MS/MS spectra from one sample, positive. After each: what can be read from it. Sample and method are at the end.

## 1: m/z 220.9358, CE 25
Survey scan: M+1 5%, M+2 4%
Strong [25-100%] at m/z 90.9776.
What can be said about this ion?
Unassigned. RT 1420 s.

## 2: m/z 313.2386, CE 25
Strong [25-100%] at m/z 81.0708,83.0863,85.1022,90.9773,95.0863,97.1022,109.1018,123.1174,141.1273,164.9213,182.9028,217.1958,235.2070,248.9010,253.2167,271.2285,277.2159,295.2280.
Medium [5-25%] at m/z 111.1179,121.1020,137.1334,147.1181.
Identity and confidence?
Ion formula C18H33O4+; adduct and structure open. RT 1420 s.
Peaks: 271.2285 C16H31O3+ (C2H2O lost) | 235.2070 C16H27O+ (C2H6O3 lost) | 147.1181 C11H15+ | 137.1334 C10H17+ | 123.1174 C9H15+ | 121.1020 C9H13+ | 111.1179 C8H15+ | 109.1018 C8H13+ | 97.1022 C7H13+ | 95.0863 C7H11+ | 85.1022 C6H13+ | 83.0863 C6H11+ | 81.0708 C6H9+

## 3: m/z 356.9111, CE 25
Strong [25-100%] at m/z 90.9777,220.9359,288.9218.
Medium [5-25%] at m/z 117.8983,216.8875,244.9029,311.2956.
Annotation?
Not annotated. RT 1422 s.

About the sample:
Sample origin: Mus musculus
MS platform: Thermo Q Exactive Plus Orbitrap
Sample metadata: material: liver; genotype: wild type; time: 16 weeks; treatment: high-fat diet; method: positive mode, reversed phase C18; chromatography: Reversed phase; ACQUITY UPLC CSH C18 (100 x 2.1mm,1.7um)
Study: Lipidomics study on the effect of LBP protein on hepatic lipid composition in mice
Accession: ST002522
